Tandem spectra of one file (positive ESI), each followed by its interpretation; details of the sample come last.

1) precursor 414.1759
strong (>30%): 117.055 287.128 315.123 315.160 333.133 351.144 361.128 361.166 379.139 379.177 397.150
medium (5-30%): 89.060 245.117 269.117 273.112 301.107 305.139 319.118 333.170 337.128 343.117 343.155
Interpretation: Ion C19H28NO9+, likely [M+NH4]+ of C19H24O9; structure open. Confidence 0.97. RT = 4.9 min.
Annotated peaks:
- 89.060: C4H9O2+
- 117.055: C5H9O3+
- 245.117: C15H17O3+
- 269.117: C17H17O3+
- 273.112: C16H17O4+
- 287.128: C17H19O4+
- 301.107: C17H17O5+
- 305.139: C17H21O5+
- 315.123: C18H19O5+ (loss of CH9NO4)
- 319.118: C17H19O6+ (loss of C2H9NO3)
- 333.133: C18H21O6+ (loss of CH7NO3)
- 337.128: C17H21O7+ (loss of C2H7NO2)
- 343.117: C19H19O6+ (loss of H9NO3)
- 351.144: C18H23O7+ (loss of CH5NO2)
- 361.128: C19H21O7+ (loss of 2 H2O + NH3)
- 379.139: C19H23O8+ (loss of H2O + NH3)
- 397.150: C19H25O9+ (loss of NH3)

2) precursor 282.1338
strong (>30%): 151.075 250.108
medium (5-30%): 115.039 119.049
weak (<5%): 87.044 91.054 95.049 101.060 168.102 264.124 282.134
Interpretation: Ion C14H20NO5+, likely [M+H]+ of C14H19NO5; structure open. Likely class: Phenols. Confidence 1.00. RT = 4.9 min.
Chance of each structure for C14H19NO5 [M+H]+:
- COC(=O)CCC(=O)NCCc1ccc(OC)c(O)c1 (in silico): 5%
- COC(=O)CCC(=O)NCCc1ccc(O)c(OC)c1 (in silico): 5%
- none of these: 90%
Annotated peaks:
- 91.054: C7H7+
- 115.039: C5H7O3+
- 119.049: C8H7O+
- 151.075: C9H11O2+
- 250.108: C13H16NO4+ (loss of CH4O)
- 282.134: C14H20NO5+ (precursor)

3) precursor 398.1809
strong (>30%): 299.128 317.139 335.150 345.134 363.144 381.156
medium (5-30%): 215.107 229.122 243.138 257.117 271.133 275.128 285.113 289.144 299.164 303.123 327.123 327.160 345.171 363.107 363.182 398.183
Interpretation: Ion C19H28NO8+, likely [M+NH4]+ of C19H24O8; structure open. Confidence 0.99. RT = 4.9 min.
Annotated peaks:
- 215.107: C14H15O2+
- 229.122: C15H17O2+
- 243.138: C16H19O2+
- 257.117: C16H17O3+
- 271.133: C17H19O3+
- 275.128: C16H19O4+
- 285.113: C17H17O4+
- 289.144: C17H21O4+
- 299.128: C18H19O4+ (loss of CH9NO4)
- 303.123: C17H19O5+ (loss of C2H9NO3)
- 317.139: C18H21O5+ (loss of CH7NO3)
- 327.123: C19H19O5+ (loss of H9NO3)
- 335.150: C18H23O6+ (loss of CH5NO2)
- 345.134: C19H21O6+ (loss of 2 H2O + NH3)
- 363.144: C19H23O7+ (loss of H2O + NH3)
- 381.156: C19H25O8+ (loss of NH3)
- 398.183: C19H28NO8+ (precursor)

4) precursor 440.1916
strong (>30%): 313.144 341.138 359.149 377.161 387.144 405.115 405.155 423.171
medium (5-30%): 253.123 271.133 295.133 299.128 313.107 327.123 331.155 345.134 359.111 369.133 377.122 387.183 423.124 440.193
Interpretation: Ion C21H30NO9+, likely [M+NH4]+ of C21H26O9; structure open. Confidence 0.97. RT = 4.9 min.
Annotated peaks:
- 271.133: C17H19O3+
- 295.133: C19H19O3+
- 299.128: C18H19O4+
- 313.107: C18H17O5+
- 313.144: C19H21O4+
- 327.123: C19H19O5+
- 331.155: C19H23O5+
- 341.138: C20H21O5+ (loss of CH9NO4)
- 345.134: C19H21O6+ (loss of C2H9NO3)
- 359.149: C20H23O6+ (loss of CH7NO3)
- 369.133: C21H21O6+ (loss of H9NO3)
- 377.161: C20H25O7+ (loss of CH5NO2)
- 387.144: C21H23O7+ (loss of 2 H2O + NH3)
- 405.155: C21H25O8+ (loss of H2O + NH3)
- 440.193: C21H30NO9+ (precursor)

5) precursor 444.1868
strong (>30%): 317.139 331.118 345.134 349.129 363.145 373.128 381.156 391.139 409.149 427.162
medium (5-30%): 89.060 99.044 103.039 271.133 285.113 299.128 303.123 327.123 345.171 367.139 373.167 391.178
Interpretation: Ion C20H30NO10+, likely [M+NH4]+ of C20H26O10; structure open. Confidence 0.97. RT = 4.9 min.
Annotated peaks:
- 89.060: C4H9O2+
- 99.044: C5H7O2+
- 103.039: C4H7O3+
- 271.133: C17H19O3+
- 285.113: C17H17O4+
- 299.128: C18H19O4+
- 303.123: C17H19O5+
- 317.139: C18H21O5+
- 327.123: C19H19O5+
- 331.118: C18H19O6+
- 345.134: C19H21O6+ (loss of CH9NO4)
- 349.129: C18H21O7+ (loss of C2H9NO3)
- 363.145: C19H23O7+ (loss of CH7NO3)
- 367.139: C18H23O8+ (loss of C2H7NO2)
- 373.128: C20H21O7+ (loss of H9NO3)
- 391.139: C20H23O8+ (loss of 2 H2O + NH3)
- 409.149: C20H25O9+ (loss of H2O + NH3)

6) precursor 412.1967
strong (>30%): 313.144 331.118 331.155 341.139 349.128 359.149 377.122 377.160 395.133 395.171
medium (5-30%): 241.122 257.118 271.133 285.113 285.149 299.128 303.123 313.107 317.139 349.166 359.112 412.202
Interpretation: Ion C20H30NO8+, likely [M+NH4]+ of C20H26O8; structure open. Confidence 0.99. RT = 4.9 min.
Annotated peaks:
- 271.133: C17H19O3+
- 285.113: C17H17O4+
- 285.149: C18H21O3+
- 299.128: C18H19O4+
- 303.123: C17H19O5+
- 313.107: C18H17O5+ (loss of C2H13NO3)
- 313.144: C19H21O4+ (loss of CH9NO4)
- 317.139: C18H21O5+ (loss of C2H9NO3)
- 331.118: C18H19O6+ (loss of C2H11NO2)
- 331.155: C19H23O5+ (loss of CH7NO3)
- 341.139: C20H21O5+ (loss of H9NO3)
- 349.128: C18H21O7+ (loss of C2H9NO)
- 349.166: C19H25O6+ (loss of CH5NO2)
- 359.149: C20H23O6+ (loss of 2 H2O + NH3)
- 377.160: C20H25O7+ (loss of H2O + NH3)
- 395.171: C20H27O8+ (loss of NH3)

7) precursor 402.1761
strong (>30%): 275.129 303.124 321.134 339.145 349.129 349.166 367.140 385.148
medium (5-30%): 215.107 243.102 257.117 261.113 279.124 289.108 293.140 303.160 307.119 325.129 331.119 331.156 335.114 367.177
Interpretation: Ion C18H28NO9+, likely [M+NH4]+ of C18H24O9; structure open. Confidence 0.97. RT = 4.9 min.
Annotated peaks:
- 215.107: C14H15O2+
- 243.102: C15H15O3+
- 257.117: C16H17O3+
- 261.113: C15H17O4+
- 303.124: C17H19O5+ (loss of CH9NO4)
- 321.134: C17H21O6+ (loss of CH7NO3)
- 325.129: C16H21O7+ (loss of C2H7NO2)
- 331.119: C18H19O6+ (loss of H9NO3)
- 339.145: C17H23O7+ (loss of CH5NO2)
- 349.129: C18H21O7+ (loss of 2 H2O + NH3)
- 367.140: C18H23O8+ (loss of H2O + NH3)

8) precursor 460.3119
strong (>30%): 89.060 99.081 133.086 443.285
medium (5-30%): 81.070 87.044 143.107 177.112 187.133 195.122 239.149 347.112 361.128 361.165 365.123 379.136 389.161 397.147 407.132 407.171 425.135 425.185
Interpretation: Ion C20H46NO10+, likely [M+NH4]+ of C20H42O10; structure open. Confidence 0.99. RT = 4.9 min.
Annotated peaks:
- 81.070: C6H9+
- 87.044: C4H7O2+
- 89.060: C4H9O2+
- 99.081: C6H11O+
- 133.086: C6H13O3+
- 143.107: C8H15O2+
- 177.112: C8H17O4+
- 187.133: C10H19O3+
- 195.122: C8H19O5+
- 239.149: C10H23O6+
- 443.285: C20H43O10+ (loss of NH3)

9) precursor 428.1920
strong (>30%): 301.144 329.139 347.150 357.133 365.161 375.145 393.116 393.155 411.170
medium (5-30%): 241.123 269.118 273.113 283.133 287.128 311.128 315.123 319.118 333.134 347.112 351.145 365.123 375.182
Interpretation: Ion C20H30NO9+, likely [M+NH4]+ of C20H26O9; structure open. Confidence 0.99. RT = 4.9 min.
Annotated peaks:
- 269.118: C17H17O3+
- 283.133: C18H19O3+
- 287.128: C17H19O4+
- 301.144: C18H21O4+
- 311.128: C19H19O4+
- 315.123: C18H19O5+
- 319.118: C17H19O6+
- 329.139: C19H21O5+ (loss of CH9NO4)
- 333.134: C18H21O6+ (loss of C2H9NO3)
- 347.112: C18H19O7+ (loss of C2H11NO2)
- 347.150: C19H23O6+ (loss of CH7NO3)
- 351.145: C18H23O7+ (loss of C2H7NO2)
- 357.133: C20H21O6+ (loss of H9NO3)
- 365.123: C18H21O8+ (loss of C2H9NO)
- 365.161: C19H25O7+ (loss of CH5NO2)
- 375.145: C20H23O7+ (loss of 2 H2O + NH3)
- 393.155: C20H25O8+ (loss of H2O + NH3)

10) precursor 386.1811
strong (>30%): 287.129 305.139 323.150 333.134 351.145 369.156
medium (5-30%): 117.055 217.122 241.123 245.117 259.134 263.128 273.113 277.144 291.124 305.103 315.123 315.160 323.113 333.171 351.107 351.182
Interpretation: Ion C18H28NO8+, likely [M+NH4]+ of C18H24O8; structure open. Confidence 0.99. RT = 5.0 min.
Annotated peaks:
- 117.055: C5H9O3+
- 217.122: C14H17O2+
- 241.123: C16H17O2+
- 245.117: C15H17O3+
- 259.134: C16H19O3+
- 263.128: C15H19O4+
- 273.113: C16H17O4+
- 277.144: C16H21O4+
- 287.129: C17H19O4+ (loss of CH9NO4)
- 291.124: C16H19O5+ (loss of C2H9NO3)
- 305.103: C16H17O6+ (loss of C2H11NO2)
- 305.139: C17H21O5+ (loss of CH7NO3)
- 315.123: C18H19O5+ (loss of H9NO3)
- 323.113: C16H19O7+ (loss of C2H9NO)
- 323.150: C17H23O6+ (loss of CH5NO2)
- 333.134: C18H21O6+ (loss of 2 H2O + NH3)
- 351.145: C18H23O7+ (loss of H2O + NH3)
- 369.156: C18H25O8+ (loss of NH3)

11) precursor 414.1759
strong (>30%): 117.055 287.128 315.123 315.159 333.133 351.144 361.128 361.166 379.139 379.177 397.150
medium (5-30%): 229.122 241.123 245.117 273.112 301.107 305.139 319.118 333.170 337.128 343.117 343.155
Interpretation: Ion C19H28NO9+, likely [M+NH4]+ of C19H24O9; structure open. Confidence 0.96. RT = 5.0 min.
Annotated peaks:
- 117.055: C5H9O3+
- 229.122: C15H17O2+
- 241.123: C16H17O2+
- 245.117: C15H17O3+
- 273.112: C16H17O4+
- 287.128: C17H19O4+
- 301.107: C17H17O5+
- 305.139: C17H21O5+
- 315.123: C18H19O5+ (loss of CH9NO4)
- 319.118: C17H19O6+ (loss of C2H9NO3)
- 333.133: C18H21O6+ (loss of CH7NO3)
- 337.128: C17H21O7+ (loss of C2H7NO2)
- 343.117: C19H19O6+ (loss of H9NO3)
- 351.144: C18H23O7+ (loss of CH5NO2)
- 361.128: C19H21O7+ (loss of 2 H2O + NH3)
- 379.139: C19H23O8+ (loss of H2O + NH3)
- 397.150: C19H25O9+ (loss of NH3)

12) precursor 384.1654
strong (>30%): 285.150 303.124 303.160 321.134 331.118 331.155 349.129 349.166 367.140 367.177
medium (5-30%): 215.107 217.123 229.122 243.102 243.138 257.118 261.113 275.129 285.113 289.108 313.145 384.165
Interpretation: Ion C18H26NO8+, likely [M+NH4]+ of C18H22O8; structure open. Confidence 0.98. RT = 5.0 min.
Annotated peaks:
- 215.107: C14H15O2+
- 217.123: C14H17O2+
- 229.122: C15H17O2+
- 243.102: C15H15O3+
- 243.138: C16H19O2+
- 257.118: C16H17O3+
- 275.129: C16H19O4+
- 289.108: C16H17O5+ (loss of C2H9NO3)
- 303.124: C17H19O5+ (loss of CH7NO3)
- 321.134: C17H21O6+ (loss of CH5NO2)
- 331.118: C18H19O6+ (loss of 2 H2O + NH3)
- 349.129: C18H21O7+ (loss of H2O + NH3)
- 367.140: C18H23O8+ (loss of NH3)
- 384.165: C18H26NO8+ (precursor)

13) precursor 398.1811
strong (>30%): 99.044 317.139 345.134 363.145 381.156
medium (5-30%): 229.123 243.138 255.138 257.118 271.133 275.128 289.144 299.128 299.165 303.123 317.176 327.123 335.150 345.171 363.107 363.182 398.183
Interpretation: Ion C19H28NO8+, likely [M+NH4]+ of C19H24O8; structure open. Confidence 0.99. RT = 5.0 min.
Annotated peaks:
- 99.044: C5H7O2+
- 229.123: C15H17O2+
- 243.138: C16H19O2+
- 255.138: C17H19O2+
- 257.118: C16H17O3+
- 271.133: C17H19O3+
- 275.128: C16H19O4+
- 289.144: C17H21O4+
- 299.128: C18H19O4+ (loss of CH9NO4)
- 303.123: C17H19O5+ (loss of C2H9NO3)
- 317.139: C18H21O5+ (loss of CH7NO3)
- 327.123: C19H19O5+ (loss of H9NO3)
- 335.150: C18H23O6+ (loss of CH5NO2)
- 345.134: C19H21O6+ (loss of 2 H2O + NH3)
- 363.145: C19H23O7+ (loss of H2O + NH3)
- 381.156: C19H25O8+ (loss of NH3)
- 398.183: C19H28NO8+ (precursor)

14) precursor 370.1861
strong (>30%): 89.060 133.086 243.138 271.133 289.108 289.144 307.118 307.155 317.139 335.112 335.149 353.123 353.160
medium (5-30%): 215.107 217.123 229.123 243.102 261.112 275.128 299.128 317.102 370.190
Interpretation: Ion C18H28NO7+, likely [M+NH4]+ of C18H24O7; structure open. Confidence 0.97. RT = 5.0 min.
Annotated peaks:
- 89.060: C4H9O2+
- 133.086: C6H13O3+
- 217.123: C14H17O2+
- 229.123: C15H17O2+
- 243.102: C15H15O3+
- 243.138: C16H19O2+
- 261.112: C15H17O4+
- 271.133: C17H19O3+ (loss of CH9NO4)
- 275.128: C16H19O4+ (loss of C2H9NO3)
- 289.108: C16H17O5+ (loss of C2H11NO2)
- 289.144: C17H21O4+ (loss of CH7NO3)
- 299.128: C18H19O4+ (loss of H9NO3)
- 307.118: C16H19O6+ (loss of C2H9NO)
- 307.155: C17H23O5+ (loss of CH5NO2)
- 317.139: C18H21O5+ (loss of 2 H2O + NH3)
- 335.149: C18H23O6+ (loss of H2O + NH3)
- 353.160: C18H25O7+ (loss of NH3)
- 370.190: C18H28NO7+ (precursor)

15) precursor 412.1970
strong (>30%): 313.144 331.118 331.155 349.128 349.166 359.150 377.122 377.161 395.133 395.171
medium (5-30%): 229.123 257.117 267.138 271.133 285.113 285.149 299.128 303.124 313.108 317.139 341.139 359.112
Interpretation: Ion C20H30NO8+, likely [M+NH4]+ of C20H26O8; structure open. Confidence 0.99. RT = 5.0 min.
Annotated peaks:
- 229.123: C15H17O2+
- 267.138: C18H19O2+
- 271.133: C17H19O3+
- 285.113: C17H17O4+
- 285.149: C18H21O3+
- 299.128: C18H19O4+
- 303.124: C17H19O5+
- 313.108: C18H17O5+ (loss of C2H13NO3)
- 313.144: C19H21O4+ (loss of CH9NO4)
- 317.139: C18H21O5+ (loss of C2H9NO3)
- 331.118: C18H19O6+ (loss of C2H11NO2)
- 331.155: C19H23O5+ (loss of CH7NO3)
- 341.139: C20H21O5+ (loss of H9NO3)
- 349.128: C18H21O7+ (loss of C2H9NO)
- 349.166: C19H25O6+ (loss of CH5NO2)
- 359.150: C20H23O6+ (loss of 2 H2O + NH3)
- 377.161: C20H25O7+ (loss of H2O + NH3)
- 395.171: C20H27O8+ (loss of NH3)

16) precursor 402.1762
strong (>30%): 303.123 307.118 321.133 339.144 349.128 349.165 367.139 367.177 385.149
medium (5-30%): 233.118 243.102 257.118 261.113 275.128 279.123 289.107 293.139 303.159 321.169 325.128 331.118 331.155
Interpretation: Ion C18H28NO9+, likely [M+NH4]+ of C18H24O9; structure open. Confidence 0.95. RT = 5.0 min.
Annotated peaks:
- 233.118: C14H17O3+
- 243.102: C15H15O3+
- 257.118: C16H17O3+
- 261.113: C15H17O4+
- 275.128: C16H19O4+
- 279.123: C15H19O5+
- 289.107: C16H17O5+
- 293.139: C16H21O5+
- 303.123: C17H19O5+ (loss of CH9NO4)
- 307.118: C16H19O6+ (loss of C2H9NO3)
- 321.133: C17H21O6+ (loss of CH7NO3)
- 325.128: C16H21O7+ (loss of C2H7NO2)
- 331.118: C18H19O6+ (loss of H9NO3)
- 339.144: C17H23O7+ (loss of CH5NO2)
- 349.128: C18H21O7+ (loss of 2 H2O + NH3)
- 367.139: C18H23O8+ (loss of H2O + NH3)
- 385.149: C18H25O9+ (loss of NH3)

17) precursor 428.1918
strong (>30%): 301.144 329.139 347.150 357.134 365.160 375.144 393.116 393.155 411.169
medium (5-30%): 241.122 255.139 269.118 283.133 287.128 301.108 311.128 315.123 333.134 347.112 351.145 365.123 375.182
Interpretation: Ion C20H30NO9+, likely [M+NH4]+ of C20H26O9; structure open. Confidence 0.98. RT = 5.0 min.
Annotated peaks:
- 255.139: C17H19O2+
- 269.118: C17H17O3+
- 283.133: C18H19O3+
- 287.128: C17H19O4+
- 301.108: C17H17O5+
- 301.144: C18H21O4+
- 311.128: C19H19O4+
- 315.123: C18H19O5+
- 329.139: C19H21O5+ (loss of CH9NO4)
- 333.134: C18H21O6+ (loss of C2H9NO3)
- 347.112: C18H19O7+ (loss of C2H11NO2)
- 347.150: C19H23O6+ (loss of CH7NO3)
- 351.145: C18H23O7+ (loss of C2H7NO2)
- 357.134: C20H21O6+ (loss of H9NO3)
- 365.123: C18H21O8+ (loss of C2H9NO)
- 365.160: C19H25O7+ (loss of CH5NO2)
- 375.144: C20H23O7+ (loss of 2 H2O + NH3)
- 393.155: C20H25O8+ (loss of H2O + NH3)

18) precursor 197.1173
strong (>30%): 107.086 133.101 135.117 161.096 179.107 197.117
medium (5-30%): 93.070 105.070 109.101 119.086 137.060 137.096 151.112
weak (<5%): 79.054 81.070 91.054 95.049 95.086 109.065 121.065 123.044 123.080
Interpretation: [M+H]+, C11H16O3, CC1(C)CC(O)CC2(C)OC(=O)C=C12, Loliolide [level 2]. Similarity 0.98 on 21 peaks. RT = 5.1 min.
Annotated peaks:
- 79.054: C6H7+
- 81.070: C6H9+
- 91.054: C7H7+
- 93.070: C7H9+
- 95.049: C6H7O+
- 95.086: C7H11+
- 105.070: C8H9+ (loss of C3H8O3)
- 107.086: C8H11+ (loss of C3H6O3)
- 109.065: C7H9O+ (loss of C4H8O2)
- 109.101: C8H13+ (loss of C3H4O3)
- 119.086: C9H11+ (loss of C2H6O3)
- 121.065: C8H9O+ (loss of C3H8O2)
- 123.044: C7H7O2+ (loss of C4H10O)
- 123.080: C8H11O+ (loss of C3H6O2)
- 133.101: C10H13+ (loss of CH2O2 + H2O)
- 135.117: C10H15+ (loss of CH2O3)
- 137.060: C8H9O2+ (loss of C3H8O)
- 137.096: C9H13O+ (loss of C2H4O2)
- 151.112: C10H15O+ (loss of CH2O2)
- 161.096: C11H13O+ (loss of 2 H2O)
- 179.107: C11H15O2+ (loss of H2O)
- 197.117: C11H17O3+ (precursor)

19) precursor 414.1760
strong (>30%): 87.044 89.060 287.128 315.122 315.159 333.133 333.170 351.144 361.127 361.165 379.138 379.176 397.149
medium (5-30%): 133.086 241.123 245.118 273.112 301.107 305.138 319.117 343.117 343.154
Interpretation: Ion C19H28NO9+, likely [M+NH4]+ of C19H24O9; structure open. Confidence 0.99. RT = 5.1 min.
Annotated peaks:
- 87.044: C4H7O2+
- 89.060: C4H9O2+
- 133.086: C6H13O3+
- 241.123: C16H17O2+
- 245.118: C15H17O3+
- 273.112: C16H17O4+
- 287.128: C17H19O4+
- 301.107: C17H17O5+
- 305.138: C17H21O5+
- 315.122: C18H19O5+ (loss of CH9NO4)
- 319.117: C17H19O6+ (loss of C2H9NO3)
- 333.133: C18H21O6+ (loss of CH7NO3)
- 351.144: C18H23O7+ (loss of CH5NO2)
- 379.138: C19H23O8+ (loss of H2O + NH3)
- 397.149: C19H25O9+ (loss of NH3)

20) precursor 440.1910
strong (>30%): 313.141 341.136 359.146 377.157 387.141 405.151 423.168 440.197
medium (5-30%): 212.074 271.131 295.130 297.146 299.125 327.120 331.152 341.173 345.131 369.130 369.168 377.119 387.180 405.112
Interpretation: Unknown. RT = 5.1 min

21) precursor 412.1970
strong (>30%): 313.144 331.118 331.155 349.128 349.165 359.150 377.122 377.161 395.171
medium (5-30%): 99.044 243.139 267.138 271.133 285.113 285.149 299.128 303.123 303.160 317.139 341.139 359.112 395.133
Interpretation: Ion C20H30NO8+, likely [M+NH4]+ of C20H26O8; structure open. Confidence 0.95. RT = 5.1 min.
Annotated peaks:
- 99.044: C5H7O2+
- 243.139: C16H19O2+
- 267.138: C18H19O2+
- 271.133: C17H19O3+
- 285.113: C17H17O4+
- 285.149: C18H21O3+
- 299.128: C18H19O4+
- 303.123: C17H19O5+
- 303.160: C18H23O4+
- 313.144: C19H21O4+ (loss of CH9NO4)
- 317.139: C18H21O5+ (loss of C2H9NO3)
- 331.118: C18H19O6+ (loss of C2H11NO2)
- 331.155: C19H23O5+ (loss of CH7NO3)
- 341.139: C20H21O5+ (loss of H9NO3)
- 349.128: C18H21O7+ (loss of C2H9NO)
- 349.165: C19H25O6+ (loss of CH5NO2)
- 359.150: C20H23O6+ (loss of 2 H2O + NH3)
- 377.161: C20H25O7+ (loss of H2O + NH3)
- 395.171: C20H27O8+ (loss of NH3)

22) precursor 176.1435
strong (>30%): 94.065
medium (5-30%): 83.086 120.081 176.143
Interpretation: Ion formula C12H18N+; adduct and structure open. Confidence 1.00. RT = 5.1 min.
Annotated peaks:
- 83.086: C6H11+ (loss of C6H7N)
- 94.065: C6H8N+ (loss of C6H10)
- 120.081: C8H10N+ (loss of C4H8)
- 176.143: C12H18N+ (precursor)

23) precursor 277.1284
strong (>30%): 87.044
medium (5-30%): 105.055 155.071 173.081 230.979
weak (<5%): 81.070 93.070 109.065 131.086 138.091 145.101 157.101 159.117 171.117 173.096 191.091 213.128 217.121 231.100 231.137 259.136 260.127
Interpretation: Ion C12H21O7+, likely [M+H]+ of C12H20O7; structure open. Confidence 0.93. RT = 5.1 min.
Chance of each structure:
- 3R-[3R-(3R-Hydroxybutyryloxy)-butyryloxy)buteric acid, CC(O)CC(=O)OC(C)CC(=O)OC(C)CC(=O)O as [M+H]+: 43%
- CC(O)CC(=O)OCC(O)C(O)COC(=O)CC(C)O as [M+H-H2O]+: 4%
- none of these: 53%
Annotated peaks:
- 81.070: C6H9+
- 87.044: C4H7O2+
- 105.055: C4H9O3+
- 155.071: C8H11O3+
- 173.081: C8H13O4+

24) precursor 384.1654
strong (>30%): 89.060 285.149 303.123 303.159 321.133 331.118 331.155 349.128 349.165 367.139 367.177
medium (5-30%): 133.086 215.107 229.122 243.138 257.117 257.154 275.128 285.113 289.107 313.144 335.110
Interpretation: Ion C18H26NO8+, likely [M+NH4]+ of C18H22O8; structure open. Confidence 0.97. RT = 5.1 min.
Annotated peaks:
- 89.060: C4H9O2+
- 133.086: C6H13O3+
- 215.107: C14H15O2+
- 229.122: C15H17O2+
- 243.138: C16H19O2+
- 257.117: C16H17O3+
- 257.154: C17H21O2+
- 275.128: C16H19O4+
- 285.113: C17H17O4+ (loss of CH9NO4)
- 289.107: C16H17O5+ (loss of C2H9NO3)
- 303.123: C17H19O5+ (loss of CH7NO3)
- 321.133: C17H21O6+ (loss of CH5NO2)
- 331.118: C18H19O6+ (loss of 2 H2O + NH3)
- 349.128: C18H21O7+ (loss of H2O + NH3)
- 367.139: C18H23O8+ (loss of NH3)

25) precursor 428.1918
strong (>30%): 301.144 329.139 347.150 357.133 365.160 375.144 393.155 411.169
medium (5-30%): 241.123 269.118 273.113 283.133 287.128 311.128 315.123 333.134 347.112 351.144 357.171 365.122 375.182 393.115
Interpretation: Ion C20H30NO9+, likely [M+NH4]+ of C20H26O9; structure open. Confidence 0.97. RT = 5.1 min.
Annotated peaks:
- 269.118: C17H17O3+
- 283.133: C18H19O3+
- 287.128: C17H19O4+
- 301.144: C18H21O4+
- 311.128: C19H19O4+
- 315.123: C18H19O5+
- 329.139: C19H21O5+ (loss of CH9NO4)
- 333.134: C18H21O6+ (loss of C2H9NO3)
- 347.112: C18H19O7+ (loss of C2H11NO2)
- 347.150: C19H23O6+ (loss of CH7NO3)
- 351.144: C18H23O7+ (loss of C2H7NO2)
- 357.133: C20H21O6+ (loss of H9NO3)
- 365.122: C18H21O8+ (loss of C2H9NO)
- 365.160: C19H25O7+ (loss of CH5NO2)
- 375.144: C20H23O7+ (loss of 2 H2O + NH3)
- 393.155: C20H25O8+ (loss of H2O + NH3)

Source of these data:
Source given for the study: environmental samples
Instrument: Q Exactive
Study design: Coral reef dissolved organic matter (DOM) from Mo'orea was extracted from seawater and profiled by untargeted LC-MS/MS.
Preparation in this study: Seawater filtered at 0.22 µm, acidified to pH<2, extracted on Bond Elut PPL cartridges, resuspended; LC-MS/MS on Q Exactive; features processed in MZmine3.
Method: Q Exactive LC-MS/MS, PPL extract
Setting: coral reef, Mo'orea
Material: seawater DOM (PPL extract)
Title: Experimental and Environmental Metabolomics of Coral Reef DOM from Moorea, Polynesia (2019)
